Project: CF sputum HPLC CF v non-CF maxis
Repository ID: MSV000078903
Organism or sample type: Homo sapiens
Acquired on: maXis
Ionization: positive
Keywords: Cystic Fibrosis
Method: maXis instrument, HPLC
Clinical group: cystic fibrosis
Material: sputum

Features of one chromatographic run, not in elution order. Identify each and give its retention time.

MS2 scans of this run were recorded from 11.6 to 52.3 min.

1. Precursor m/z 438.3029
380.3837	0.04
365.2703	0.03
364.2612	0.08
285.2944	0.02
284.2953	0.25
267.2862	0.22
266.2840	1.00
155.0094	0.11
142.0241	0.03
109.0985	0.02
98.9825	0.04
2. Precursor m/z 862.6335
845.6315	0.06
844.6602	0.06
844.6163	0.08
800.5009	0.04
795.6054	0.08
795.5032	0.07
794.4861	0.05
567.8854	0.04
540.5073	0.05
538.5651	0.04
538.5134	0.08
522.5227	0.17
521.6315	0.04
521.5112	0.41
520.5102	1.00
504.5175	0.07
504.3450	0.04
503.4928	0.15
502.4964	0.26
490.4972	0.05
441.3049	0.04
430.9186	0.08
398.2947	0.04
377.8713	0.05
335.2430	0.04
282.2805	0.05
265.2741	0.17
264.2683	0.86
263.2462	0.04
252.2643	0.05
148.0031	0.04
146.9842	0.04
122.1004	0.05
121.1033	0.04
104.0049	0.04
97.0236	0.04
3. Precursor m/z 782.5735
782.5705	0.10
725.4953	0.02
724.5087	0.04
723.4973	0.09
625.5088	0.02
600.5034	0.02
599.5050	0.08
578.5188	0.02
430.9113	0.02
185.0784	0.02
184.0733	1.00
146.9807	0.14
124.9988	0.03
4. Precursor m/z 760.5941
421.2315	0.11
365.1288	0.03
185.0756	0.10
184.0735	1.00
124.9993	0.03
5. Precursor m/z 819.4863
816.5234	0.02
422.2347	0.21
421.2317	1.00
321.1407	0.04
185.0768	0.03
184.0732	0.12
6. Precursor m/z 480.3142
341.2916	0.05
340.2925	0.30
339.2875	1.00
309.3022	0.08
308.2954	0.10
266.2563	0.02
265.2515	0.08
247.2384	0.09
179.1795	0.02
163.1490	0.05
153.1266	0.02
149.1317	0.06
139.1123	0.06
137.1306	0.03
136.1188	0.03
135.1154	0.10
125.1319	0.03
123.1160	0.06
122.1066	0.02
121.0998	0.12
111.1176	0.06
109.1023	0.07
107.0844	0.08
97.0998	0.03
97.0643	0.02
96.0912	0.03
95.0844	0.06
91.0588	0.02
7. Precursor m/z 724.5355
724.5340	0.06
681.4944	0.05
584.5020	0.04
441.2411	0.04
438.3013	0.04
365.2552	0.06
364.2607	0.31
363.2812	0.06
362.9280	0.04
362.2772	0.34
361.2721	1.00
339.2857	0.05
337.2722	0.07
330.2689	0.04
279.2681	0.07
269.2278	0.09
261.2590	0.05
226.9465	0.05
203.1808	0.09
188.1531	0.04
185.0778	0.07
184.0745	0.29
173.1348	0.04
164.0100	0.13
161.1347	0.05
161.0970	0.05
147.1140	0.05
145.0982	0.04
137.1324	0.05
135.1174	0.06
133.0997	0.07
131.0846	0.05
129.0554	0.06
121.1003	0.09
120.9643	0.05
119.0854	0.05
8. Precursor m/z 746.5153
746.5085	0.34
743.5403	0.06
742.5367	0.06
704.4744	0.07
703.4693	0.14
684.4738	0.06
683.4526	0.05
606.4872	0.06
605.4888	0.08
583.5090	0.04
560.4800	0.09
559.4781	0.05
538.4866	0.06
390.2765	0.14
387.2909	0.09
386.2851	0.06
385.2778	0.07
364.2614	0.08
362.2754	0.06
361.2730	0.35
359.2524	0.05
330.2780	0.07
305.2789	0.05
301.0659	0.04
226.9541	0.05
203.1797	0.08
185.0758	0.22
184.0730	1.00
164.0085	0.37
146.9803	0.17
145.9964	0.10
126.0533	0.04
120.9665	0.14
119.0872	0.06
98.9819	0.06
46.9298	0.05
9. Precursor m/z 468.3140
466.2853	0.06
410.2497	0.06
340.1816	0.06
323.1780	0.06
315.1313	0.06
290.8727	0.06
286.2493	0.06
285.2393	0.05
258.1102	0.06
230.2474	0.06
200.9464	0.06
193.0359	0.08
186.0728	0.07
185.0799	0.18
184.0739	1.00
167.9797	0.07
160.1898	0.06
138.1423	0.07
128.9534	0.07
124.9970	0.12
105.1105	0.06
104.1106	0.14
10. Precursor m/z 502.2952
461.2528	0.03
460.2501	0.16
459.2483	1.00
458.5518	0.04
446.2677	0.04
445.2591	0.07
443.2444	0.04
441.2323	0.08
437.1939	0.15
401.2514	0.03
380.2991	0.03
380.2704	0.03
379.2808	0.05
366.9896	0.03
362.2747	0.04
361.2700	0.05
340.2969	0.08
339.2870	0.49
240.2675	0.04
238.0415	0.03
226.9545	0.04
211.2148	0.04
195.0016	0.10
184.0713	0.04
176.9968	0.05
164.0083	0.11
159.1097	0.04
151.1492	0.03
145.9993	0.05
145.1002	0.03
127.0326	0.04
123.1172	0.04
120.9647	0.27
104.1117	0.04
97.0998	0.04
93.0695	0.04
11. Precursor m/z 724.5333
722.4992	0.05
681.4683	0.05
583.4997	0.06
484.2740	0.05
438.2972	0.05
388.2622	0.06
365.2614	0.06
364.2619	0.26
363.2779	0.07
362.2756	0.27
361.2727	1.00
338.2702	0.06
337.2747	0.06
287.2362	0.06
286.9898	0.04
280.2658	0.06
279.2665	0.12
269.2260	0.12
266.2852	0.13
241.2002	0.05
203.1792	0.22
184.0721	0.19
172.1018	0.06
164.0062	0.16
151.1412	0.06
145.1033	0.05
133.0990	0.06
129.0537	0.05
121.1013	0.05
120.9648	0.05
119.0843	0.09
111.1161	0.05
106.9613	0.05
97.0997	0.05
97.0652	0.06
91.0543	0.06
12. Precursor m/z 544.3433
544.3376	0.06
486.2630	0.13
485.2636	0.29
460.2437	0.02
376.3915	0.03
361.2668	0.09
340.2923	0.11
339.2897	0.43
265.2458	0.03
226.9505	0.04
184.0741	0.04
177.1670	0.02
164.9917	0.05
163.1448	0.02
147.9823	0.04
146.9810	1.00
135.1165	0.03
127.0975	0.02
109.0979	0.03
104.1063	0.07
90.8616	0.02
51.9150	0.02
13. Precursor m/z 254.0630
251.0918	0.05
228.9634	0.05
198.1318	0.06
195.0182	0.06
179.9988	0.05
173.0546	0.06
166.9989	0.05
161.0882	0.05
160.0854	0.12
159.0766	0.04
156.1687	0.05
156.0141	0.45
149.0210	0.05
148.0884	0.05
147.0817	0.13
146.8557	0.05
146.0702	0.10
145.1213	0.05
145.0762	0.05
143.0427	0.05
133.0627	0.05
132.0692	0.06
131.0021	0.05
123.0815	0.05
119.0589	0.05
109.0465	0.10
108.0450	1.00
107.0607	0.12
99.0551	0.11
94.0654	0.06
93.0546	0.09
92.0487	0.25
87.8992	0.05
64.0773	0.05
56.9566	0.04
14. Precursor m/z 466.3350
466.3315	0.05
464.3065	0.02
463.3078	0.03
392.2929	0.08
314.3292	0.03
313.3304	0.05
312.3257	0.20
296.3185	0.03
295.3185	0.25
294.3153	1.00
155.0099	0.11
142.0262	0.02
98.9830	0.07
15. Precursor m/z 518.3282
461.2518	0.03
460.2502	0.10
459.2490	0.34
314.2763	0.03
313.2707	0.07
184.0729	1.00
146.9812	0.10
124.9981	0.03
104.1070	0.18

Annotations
1 (438.3029): Likely formula C21H44NO6P ([M+H]+, ion C21H45NO6P+). Likely class: Glycerophospholipids. Retention 33.3 min.
2 (862.6335): Likely formula C46H87NO13 ([M+H]+, ion C46H88NO13+). Retention 41.8 min.
3 (782.5735): Fragments: 723.4973 C39H73NaO8P+, 146.9807 C2H5NaO4P+. Ion formula C42H82NNaO8P+; adduct and structure open. (p = 0.97). Retention 40.0 min.
4 (760.5941): Likely formula C42H82NO8P ([M+H]+, ion C42H83NO8P+). Likely class: Glycerophospholipids. (p = 0.96). Retention 35.4 min.
5 (819.4863): Ion formula C36H78NaO14P2+; adduct and structure open. Retention 35.5 min.
Ranked candidates for C18H39O7P [2M+Na]+: Tri(butoxyethyl)phosphate, CCCCOCCOP(=O)(OCCOCCCC)OCCOCCCC, p=0.30; something else, p=0.70
6 (480.3142): Ion formula C23H47NO7P+; adduct and structure open. Likely class: Glycerophospholipids. Retention 32.5 min.
7 (724.5355): Likely formula C41H74NO7P ([M+H]+, ion C41H75NO7P+). Likely class: Glycerophospholipids. Retention 37.1 min.
8 (746.5153): Ion formula C41H74NNaO7P+; adduct and structure open. Another ion of the same compound would help confirm this. (p = 0.90). Retention 40.6 min.
9 (468.3140): Ion formula C22H47NO7P+; adduct and structure open. (p = 0.91). Retention 28.3 min.
10 (502.2952): Likely formula C23H46NO7P ([M+Na]+, ion C23H46NNaO7P+). (p = 0.94). Retention 32.9 min.
11 (724.5333): Ion formula C41H75NO7P+; adduct and structure open. Retention 33.7 min.
12 (544.3433): Likely formula C26H52NO7P ([M+Na]+, ion C26H52NNaO7P+). Likely class: Glycerophospholipids. (p = 0.94). Retention 32.5 min.
13 (254.0630): Likely formula C10H11N3O3S ([M+H]+, ion C10H12N3O3S+). Likely class: Benzene and substituted derivatives. (p = 0.93). Retention 19.1 min.
14 (466.3350): Likely formula C23H48NO6P ([M+H]+, ion C23H49NO6P+). (p = 0.98). Retention 38.2 min.
Ranked candidates for C23H48NO6P [M+H]+: CCCCCCCCC=CCCCCCCCCNCCOP(=O)(O)OCC(O)CO (in silico), p=0.09; something else, p=0.91
15 (518.3282): Ion formula C24H50NNaO7P+; adduct and structure open. Retention 32.5 min.
